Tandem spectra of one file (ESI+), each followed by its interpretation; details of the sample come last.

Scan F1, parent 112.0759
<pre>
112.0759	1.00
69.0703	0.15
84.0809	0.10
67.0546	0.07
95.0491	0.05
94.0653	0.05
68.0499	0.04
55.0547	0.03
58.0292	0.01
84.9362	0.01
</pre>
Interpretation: Composition C6H10NO+; not identified further. tR 0.9 min.
Peaks: 55.0547 C4H7+ (loss of C2H3NO); 58.0292 C2H4NO+ (loss of C4H6); 67.0546 C5H7+ (loss of CH3NO); 68.0499 C4H6N+ (loss of C2H4O); 69.0703 C5H9+ (loss of HNCO); 84.0809 C5H10N+ (loss of CO); 94.0653 C6H8N+ (loss of H2O); 95.0491 C6H7O+ (loss of NH3); 112.0759 precursor

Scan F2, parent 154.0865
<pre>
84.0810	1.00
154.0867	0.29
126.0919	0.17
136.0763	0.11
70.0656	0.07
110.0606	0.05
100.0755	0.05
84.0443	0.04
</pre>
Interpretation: Composition C8H12NO2+; not identified further. tR 0.9 min.
Peaks: 70.0656 C4H8N+ (loss of C4H4O2); 84.0443 C4H6NO+ (loss of C4H6O); 84.0810 C5H10N+ (loss of C3H2O2); 100.0755 C5H10NO+ (loss of C3H2O); 110.0606 C6H8NO+ (loss of C2H4O); 126.0919 C7H12NO+ (loss of CO); 136.0763 C8H10NO+ (loss of H2O); 154.0867 precursor

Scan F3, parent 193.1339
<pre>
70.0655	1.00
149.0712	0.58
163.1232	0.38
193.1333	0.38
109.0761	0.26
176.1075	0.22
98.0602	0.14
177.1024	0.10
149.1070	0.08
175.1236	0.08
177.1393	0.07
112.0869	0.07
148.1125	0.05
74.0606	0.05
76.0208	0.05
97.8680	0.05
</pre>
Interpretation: Composition C11H17N2O+; not identified further. Class: Carboxylic acids and derivatives. tR 0.9 min.
Peaks: 70.0655 C4H8N+; 74.0606 C3H8NO+; 98.0602 C5H8NO+ (loss of C6H9N); 109.0761 C6H9N2+ (loss of C5H8O); 148.1125 C10H14N+ (loss of CH3NO); 149.0712 C8H9N2O+ (loss of C3H8); 149.1070 C9H13N2+ (loss of C2H4O); 163.1232 C10H15N2+ (loss of CH2O); 175.1236 C11H15N2+ (loss of H2O); 176.1075 C11H14NO+ (loss of NH3); 177.1024 C10H13N2O+ (loss of CH4); 193.1333 precursor

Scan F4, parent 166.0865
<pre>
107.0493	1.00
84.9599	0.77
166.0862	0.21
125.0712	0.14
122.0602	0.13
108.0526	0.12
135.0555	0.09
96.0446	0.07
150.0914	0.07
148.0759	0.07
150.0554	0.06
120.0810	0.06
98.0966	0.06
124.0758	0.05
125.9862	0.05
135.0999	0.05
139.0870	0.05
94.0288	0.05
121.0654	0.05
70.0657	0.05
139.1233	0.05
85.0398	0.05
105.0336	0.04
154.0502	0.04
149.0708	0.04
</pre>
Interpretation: Composition C9H12NO2+; not identified further. tR 1.0 min.
Peaks: 70.0657 C4H8N+ (loss of C5H4O2); 94.0288 C5H4NO+ (loss of C4H8O); 96.0446 C5H6NO+ (loss of C4H6O); 105.0336 C7H5O+ (loss of C2H7NO); 107.0493 C7H7O+ (loss of C2H5NO); 120.0810 C8H10N+ (loss of CH2O2); 121.0654 C8H9O+ (loss of CH3NO); 122.0602 C7H8NO+ (loss of C2H4O); 124.0758 C7H10NO+ (loss of C2H2O); 148.0759 C9H10NO+ (loss of H2O); 150.0554 C8H8NO2+ (loss of CH4); 166.0862 precursor

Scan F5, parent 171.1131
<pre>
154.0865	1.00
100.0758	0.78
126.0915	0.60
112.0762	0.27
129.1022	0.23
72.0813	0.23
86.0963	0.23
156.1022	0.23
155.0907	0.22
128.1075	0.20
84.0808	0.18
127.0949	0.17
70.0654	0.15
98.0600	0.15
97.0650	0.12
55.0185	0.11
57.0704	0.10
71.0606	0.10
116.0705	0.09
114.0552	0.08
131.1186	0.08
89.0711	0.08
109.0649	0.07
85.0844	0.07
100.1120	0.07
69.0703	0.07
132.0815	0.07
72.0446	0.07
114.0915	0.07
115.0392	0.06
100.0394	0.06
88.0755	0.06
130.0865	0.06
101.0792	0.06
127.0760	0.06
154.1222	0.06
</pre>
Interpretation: Composition C8H15N2O2+; not identified further. tR 0.9 min.
Peaks: 55.0185 C3H3O+; 57.0704 C4H9+; 69.0703 C5H9+; 70.0654 C4H8N+; 71.0606 C3H7N2+; 72.0446 C3H6NO+ (loss of C5H9NO); 72.0813 C4H10N+ (loss of C4H5NO2); 84.0808 C5H10N+ (loss of C3H5NO2); 86.0963 C5H12N+ (loss of C3H3NO2); 88.0755 C4H10NO+ (loss of C4H5NO); 89.0711 C3H9N2O+ (loss of C5H6O); 97.0650 C6H9O+ (loss of C2H6N2O); 98.0600 C5H8NO+ (loss of C3H7NO); 100.0394 C4H6NO2+ (loss of C4H9N); 100.0758 C5H10NO+ (loss of C3H5NO); 100.1120 C6H14N+ (loss of C2HNO2); 109.0649 C7H9O+ (loss of CH6N2O); 112.0762 C6H10NO+ (loss of C2H5NO); 114.0552 C5H8NO2+ (loss of C3H7N); 114.0915 C6H12NO+ (loss of C2H3NO); 116.0705 C5H10NO2+ (loss of C3H5N); 126.0915 C7H12NO+ (loss of CH3NO); 127.0760 C7H11O2+ (loss of CH4N2); 128.1075 C7H14NO+ (loss of HNCO); 129.1022 C6H13N2O+ (loss of C2H2O); 130.0865 C6H12NO2+ (loss of C2H3N); 154.0865 C8H12NO2+ (loss of NH3)

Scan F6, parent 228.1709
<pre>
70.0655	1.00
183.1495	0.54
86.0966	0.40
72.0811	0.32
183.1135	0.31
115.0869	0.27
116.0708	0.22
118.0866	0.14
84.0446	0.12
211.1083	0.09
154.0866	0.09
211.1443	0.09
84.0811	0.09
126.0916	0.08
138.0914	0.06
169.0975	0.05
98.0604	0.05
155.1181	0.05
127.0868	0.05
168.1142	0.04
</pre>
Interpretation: Tentative composition C11H22N3O2+. tR 1.0 min.
Peaks: 70.0655 C4H8N+; 72.0811 C4H10N+; 84.0446 C4H6NO+; 84.0811 C5H10N+; 86.0966 C5H12N+; 98.0604 C5H8NO+; 115.0869 C5H11N2O+; 116.0708 C5H10NO2+; 118.0866 C5H12NO2+; 126.0916 C7H12NO+; 127.0868 C6H11N2O+; 138.0914 C8H12NO+ (loss of C3H10N2O); 154.0866 C8H12NO2+ (loss of C3H10N2); 155.1181 C8H15N2O+ (loss of C3H7NO); 168.1142 C8H14N3O+ (loss of C3H8O); 169.0975 C8H13N2O2+ (loss of C3H9N); 183.1135 C9H15N2O2+ (loss of C2H7N); 183.1495 C10H19N2O+ (loss of CH3NO); 211.1443 C11H19N2O2+ (loss of NH3)

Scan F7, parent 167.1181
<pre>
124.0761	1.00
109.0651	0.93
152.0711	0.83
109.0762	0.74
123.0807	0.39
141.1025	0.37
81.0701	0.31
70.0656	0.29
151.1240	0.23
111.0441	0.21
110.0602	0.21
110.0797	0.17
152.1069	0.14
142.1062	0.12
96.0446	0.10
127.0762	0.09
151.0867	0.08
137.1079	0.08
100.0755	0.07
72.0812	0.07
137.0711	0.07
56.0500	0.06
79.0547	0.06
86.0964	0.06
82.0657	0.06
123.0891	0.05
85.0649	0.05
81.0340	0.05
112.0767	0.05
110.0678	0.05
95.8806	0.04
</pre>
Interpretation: Composition C9H15N2O+; not identified further. tR 0.9 min.
Peaks: 56.0500 C3H6N+; 70.0656 C4H8N+ (loss of C5H7NO); 72.0812 C4H10N+ (loss of C5H5NO); 79.0547 C6H7+ (loss of C3H8N2O); 81.0340 C5H5O+ (loss of C4H10N2); 81.0701 C6H9+ (loss of C3H6N2O); 82.0657 C5H8N+ (loss of C4H7NO); 85.0649 C5H9O+ (loss of C4H6N2); 86.0964 C5H12N+ (loss of C4H3NO); 96.0446 C5H6NO+ (loss of C4H9N); 100.0755 C5H10NO+ (loss of C4H5N); 109.0651 C7H9O+ (loss of C2H6N2); 109.0762 C6H9N2+ (loss of C3H6O); 110.0602 C6H8NO+ (loss of C3H7N); 112.0767 C6H10NO+ (loss of C3H5N); 123.0807 C8H11O+ (loss of CH4N2); 124.0761 C7H10NO+ (loss of C2H5N); 137.0711 C7H9N2O+ (loss of C2H6); 137.1079 C8H13N2+ (loss of CH2O); 141.1025 C7H13N2O+ (loss of C2H2); 151.0867 C8H11N2O+ (loss of CH4)

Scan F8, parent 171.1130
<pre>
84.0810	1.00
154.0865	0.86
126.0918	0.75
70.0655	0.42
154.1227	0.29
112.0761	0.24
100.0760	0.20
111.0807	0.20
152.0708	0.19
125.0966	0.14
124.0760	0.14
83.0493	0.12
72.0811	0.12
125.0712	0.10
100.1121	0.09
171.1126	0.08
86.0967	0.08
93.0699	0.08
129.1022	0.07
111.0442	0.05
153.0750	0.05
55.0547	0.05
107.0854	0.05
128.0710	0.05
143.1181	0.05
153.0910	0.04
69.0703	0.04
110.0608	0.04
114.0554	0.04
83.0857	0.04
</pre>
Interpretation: Composition C8H15N2O2+; not identified further. tR 0.9 min.
Peaks: 55.0547 C4H7+; 69.0703 C5H9+; 70.0655 C4H8N+; 72.0811 C4H10N+ (loss of C4H5NO2); 83.0493 C5H7O+ (loss of C3H8N2O); 83.0857 C6H11+ (loss of C2H4N2O2); 84.0810 C5H10N+ (loss of C3H5NO2); 86.0967 C5H12N+ (loss of C3H3NO2); 93.0699 C7H9+ (loss of CH6N2O2); 100.0760 C5H10NO+ (loss of C3H5NO); 100.1121 C6H14N+ (loss of C2HNO2); 110.0608 C6H8NO+ (loss of C2H7NO); 111.0442 C6H7O2+ (loss of C2H8N2); 111.0807 C7H11O+ (loss of CH4N2O); 112.0761 C6H10NO+ (loss of C2H5NO); 114.0554 C5H8NO2+ (loss of C3H7N); 124.0760 C7H10NO+ (loss of CH5NO); 125.0712 C6H9N2O+ (loss of C2H6O); 126.0918 C7H12NO+ (loss of CH3NO); 128.0710 C6H10NO2+ (loss of C2H5N); 129.1022 C6H13N2O+ (loss of C2H2O); 143.1181 C7H15N2O+ (loss of CO); 154.0865 C8H12NO2+ (loss of NH3); 171.1126 precursor

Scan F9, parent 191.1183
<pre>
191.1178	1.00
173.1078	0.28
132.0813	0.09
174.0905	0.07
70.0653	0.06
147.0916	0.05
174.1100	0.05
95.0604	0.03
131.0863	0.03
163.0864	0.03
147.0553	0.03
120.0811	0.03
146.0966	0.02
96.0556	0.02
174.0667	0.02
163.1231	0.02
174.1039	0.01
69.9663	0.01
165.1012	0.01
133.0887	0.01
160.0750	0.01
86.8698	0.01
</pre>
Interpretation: Composition C11H15N2O+; not identified further. tR 0.9 min.
Peaks: 70.0653 C4H8N+; 95.0604 C5H7N2+ (loss of C6H8O); 120.0811 C8H10N+ (loss of C3H5NO); 131.0863 C10H11+ (loss of CH4N2O); 132.0813 C9H10N+ (loss of C2H5NO); 146.0966 C10H12N+ (loss of CH3NO); 147.0553 C8H7N2O+ (loss of C3H8); 147.0916 C9H11N2+ (loss of C2H4O); 160.0750 C10H10NO+ (loss of CH5N); 163.0864 C9H11N2O+ (loss of C2H4); 163.1231 C10H15N2+ (loss of CO); 173.1078 C11H13N2+ (loss of H2O); 191.1178 precursor

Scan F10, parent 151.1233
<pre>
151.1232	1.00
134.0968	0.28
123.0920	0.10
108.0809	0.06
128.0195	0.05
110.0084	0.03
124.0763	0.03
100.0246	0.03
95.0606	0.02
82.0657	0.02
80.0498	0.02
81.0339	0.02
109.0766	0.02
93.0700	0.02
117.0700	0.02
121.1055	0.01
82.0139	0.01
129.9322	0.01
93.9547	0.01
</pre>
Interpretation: Composition C9H15N2+; not identified further. tR 0.9 min.
Peaks: 80.0498 C5H6N+ (loss of C4H9N); 82.0657 C5H8N+ (loss of C4H7N); 93.0700 C7H9+ (loss of C2H6N2); 95.0606 C5H7N2+ (loss of C4H8); 108.0809 C7H10N+ (loss of C2H5N); 109.0766 C6H9N2+ (loss of C3H6); 123.0920 C7H11N2+ (loss of C2H4); 134.0968 C9H12N+ (loss of NH3); 151.1232 precursor

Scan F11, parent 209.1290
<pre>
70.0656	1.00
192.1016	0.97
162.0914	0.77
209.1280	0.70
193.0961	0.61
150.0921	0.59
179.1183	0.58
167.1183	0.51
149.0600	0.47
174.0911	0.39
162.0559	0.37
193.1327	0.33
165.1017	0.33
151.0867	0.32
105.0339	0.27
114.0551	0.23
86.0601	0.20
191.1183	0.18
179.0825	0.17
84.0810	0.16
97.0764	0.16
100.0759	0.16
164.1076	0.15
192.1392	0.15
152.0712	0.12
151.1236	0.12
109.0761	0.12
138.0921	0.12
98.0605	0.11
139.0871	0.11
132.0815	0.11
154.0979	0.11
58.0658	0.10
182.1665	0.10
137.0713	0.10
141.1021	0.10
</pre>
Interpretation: Composition C11H17N2O2+; not identified further. tR 0.9 min.
Peaks: 58.0658 C3H8N+; 70.0656 C4H8N+; 84.0810 C5H10N+; 86.0601 C4H8NO+; 97.0764 C5H9N2+; 98.0605 C5H8NO+; 100.0759 C5H10NO+; 105.0339 C7H5O+; 109.0761 C6H9N2+; 114.0551 C5H8NO2+ (loss of C6H9N); 132.0815 C9H10N+ (loss of C2H7NO2); 137.0713 C7H9N2O+ (loss of C4H8O); 138.0921 C8H12NO+ (loss of C3H5NO); 139.0871 C7H11N2O+ (loss of C4H6O); 141.1021 C7H13N2O+ (loss of C4H4O); 149.0600 C9H9O2+ (loss of C2H8N2); 150.0921 C9H12NO+ (loss of C2H5NO); 151.0867 C8H11N2O+ (loss of C3H6O); 151.1236 C9H15N2+ (loss of C2H2O2); 152.0712 C8H10NO2+ (loss of C3H7N); 162.0914 C10H12NO+ (loss of CH5NO); 164.1076 C10H14NO+ (loss of CH3NO); 165.1017 C9H13N2O+ (loss of C2H4O); 167.1183 C9H15N2O+ (loss of C2H2O); 174.0911 C11H12NO+ (loss of H2O + NH3); 179.0825 C9H11N2O2+ (loss of C2H6); 179.1183 C10H15N2O+ (loss of CH2O); 191.1183 C11H15N2O+ (loss of H2O); 192.1016 C11H14NO2+ (loss of NH3); 209.1280 precursor

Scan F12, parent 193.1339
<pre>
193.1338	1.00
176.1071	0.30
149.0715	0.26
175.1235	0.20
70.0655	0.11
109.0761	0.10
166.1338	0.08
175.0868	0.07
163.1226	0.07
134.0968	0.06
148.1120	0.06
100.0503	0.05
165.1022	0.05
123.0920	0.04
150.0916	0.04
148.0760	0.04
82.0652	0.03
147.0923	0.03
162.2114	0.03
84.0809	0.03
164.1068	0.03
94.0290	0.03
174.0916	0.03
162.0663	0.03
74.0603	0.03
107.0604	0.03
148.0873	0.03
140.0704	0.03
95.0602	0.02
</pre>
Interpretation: Composition C11H17N2O+; not identified further. tR 0.9 min.
Peaks: 70.0655 C4H8N+; 74.0603 C3H8NO+; 82.0652 C5H8N+; 84.0809 C5H10N+; 94.0290 C5H4NO+ (loss of C6H13N); 95.0602 C5H7N2+ (loss of C6H10O); 107.0604 C6H7N2+ (loss of C5H10O); 109.0761 C6H9N2+ (loss of C5H8O); 123.0920 C7H11N2+ (loss of C4H6O); 134.0968 C9H12N+ (loss of C2H5NO); 147.0923 C9H11N2+ (loss of C2H6O); 148.0760 C9H10NO+ (loss of C2H7N); 148.1120 C10H14N+ (loss of CH3NO); 149.0715 C8H9N2O+ (loss of C3H8); 150.0916 C9H12NO+ (loss of C2H5N); 163.1226 C10H15N2+ (loss of CH2O); 164.1068 C10H14NO+ (loss of CH3N); 165.1022 C9H13N2O+ (loss of C2H4); 175.1235 C11H15N2+ (loss of H2O); 176.1071 C11H14NO+ (loss of NH3); 193.1338 precursor

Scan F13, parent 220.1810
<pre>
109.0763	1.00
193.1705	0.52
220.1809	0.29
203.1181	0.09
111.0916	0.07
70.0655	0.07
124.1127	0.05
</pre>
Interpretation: Tentative composition C13H22N3+. tR 0.9 min.
Peaks: 70.0655 C4H8N+; 109.0763 C6H9N2+; 111.0916 C6H11N2+; 124.1127 C8H14N+ (loss of C5H8N2); 193.1705 C12H21N2+ (loss of HCN); 220.1809 precursor

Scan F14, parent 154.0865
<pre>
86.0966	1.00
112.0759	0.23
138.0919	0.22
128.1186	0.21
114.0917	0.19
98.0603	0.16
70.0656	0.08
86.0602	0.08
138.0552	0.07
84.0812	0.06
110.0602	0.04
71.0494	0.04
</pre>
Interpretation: Composition C8H12NO2+; not identified further. tR 0.9 min.
Peaks: 70.0656 C4H8N+ (loss of C4H4O2); 71.0494 C4H7O+ (loss of C4H5NO); 84.0812 C5H10N+ (loss of C3H2O2); 86.0602 C4H8NO+ (loss of C4H4O); 98.0603 C5H8NO+ (loss of C3H4O); 110.0602 C6H8NO+ (loss of C2H4O); 112.0759 C6H10NO+ (loss of C2H2O); 138.0552 C7H8NO2+ (loss of CH4)

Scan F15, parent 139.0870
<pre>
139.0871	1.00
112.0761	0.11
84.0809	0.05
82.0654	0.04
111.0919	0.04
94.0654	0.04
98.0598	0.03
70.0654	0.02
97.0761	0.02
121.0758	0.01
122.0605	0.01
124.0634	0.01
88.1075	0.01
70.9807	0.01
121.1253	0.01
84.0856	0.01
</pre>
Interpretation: Composition C7H11N2O+; not identified further. tR 0.9 min.
Peaks: 70.0654 C4H8N+ (loss of C3H3NO); 82.0654 C5H8N+ (loss of C2H3NO); 84.0809 C5H10N+ (loss of C2HNO); 94.0654 C6H8N+ (loss of CH3NO); 97.0761 C5H9N2+ (loss of C2H2O); 98.0598 C5H8NO+ (loss of C2H3N); 111.0919 C6H11N2+ (loss of CO); 112.0761 C6H10NO+ (loss of HCN); 121.0758 C7H9N2+ (loss of H2O); 122.0605 C7H8NO+ (loss of NH3); 124.0634 C6H8N2O+•; 139.0871 precursor

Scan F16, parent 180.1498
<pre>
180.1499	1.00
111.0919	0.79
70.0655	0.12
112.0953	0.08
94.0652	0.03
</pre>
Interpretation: Composition C10H18N3+; not identified further. tR 0.9 min.
Peaks: 70.0655 C4H8N+; 94.0652 C6H8N+ (loss of C4H10N2); 111.0919 C6H11N2+ (loss of C4H7N); 180.1499 precursor

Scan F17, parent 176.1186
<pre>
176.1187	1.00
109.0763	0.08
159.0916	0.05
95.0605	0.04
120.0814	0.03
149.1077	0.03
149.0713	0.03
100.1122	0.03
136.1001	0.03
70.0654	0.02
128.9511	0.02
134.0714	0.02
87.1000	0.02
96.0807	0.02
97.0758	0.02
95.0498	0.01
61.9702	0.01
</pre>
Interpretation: Composition C10H14N3+; not identified further. tR 0.9 min.
Peaks: 70.0654 C4H8N+; 95.0605 C5H7N2+ (loss of C5H7N); 96.0807 C6H10N+ (loss of C4H4N2); 97.0758 C5H9N2+ (loss of C5H5N); 109.0763 C6H9N2+ (loss of C4H5N); 120.0814 C8H10N+ (loss of C2H4N2); 134.0714 C7H8N3+ (loss of C3H6); 136.1001 C8H12N2+•; 149.1077 C9H13N2+ (loss of HCN); 159.0916 C10H11N2+ (loss of NH3); 176.1187 precursor

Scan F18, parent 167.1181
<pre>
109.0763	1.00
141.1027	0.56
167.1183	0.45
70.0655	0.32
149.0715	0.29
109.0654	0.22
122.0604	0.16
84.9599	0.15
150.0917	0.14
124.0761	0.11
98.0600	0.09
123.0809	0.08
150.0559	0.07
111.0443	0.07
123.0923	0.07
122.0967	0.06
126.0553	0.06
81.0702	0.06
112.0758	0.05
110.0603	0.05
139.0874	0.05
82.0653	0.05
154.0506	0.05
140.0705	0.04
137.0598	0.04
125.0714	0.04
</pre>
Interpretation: Tentative composition C9H15N2O+. tR 0.9 min.
Peaks: 70.0655 C4H8N+ (loss of C5H7NO); 81.0702 C6H9+ (loss of C3H6N2O); 82.0653 C5H8N+ (loss of C4H7NO); 98.0600 C5H8NO+ (loss of C4H7N); 109.0654 C7H9O+ (loss of C2H6N2); 109.0763 C6H9N2+ (loss of C3H6O); 110.0603 C6H8NO+ (loss of C3H7N); 112.0758 C6H10NO+ (loss of C3H5N); 122.0604 C7H8NO+ (loss of C2H7N); 122.0967 C8H12N+ (loss of CH3NO); 123.0809 C8H11O+ (loss of CH4N2); 123.0923 C7H11N2+ (loss of C2H4O); 124.0761 C7H10NO+ (loss of C2H5N); 125.0714 C6H9N2O+ (loss of C3H6); 139.0874 C7H11N2O+ (loss of C2H4); 141.1027 C7H13N2O+ (loss of C2H2); 150.0917 C9H12NO+ (loss of NH3); 167.1183 precursor

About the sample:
Sample origin: Homo sapiens
Acquired on: Q Exactive
Method: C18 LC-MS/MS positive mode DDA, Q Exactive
Treatment: hydrogen peroxide bleaching
Material: tooth crown (enamel and dentin)
Study: phase 3 300 human teeth samples
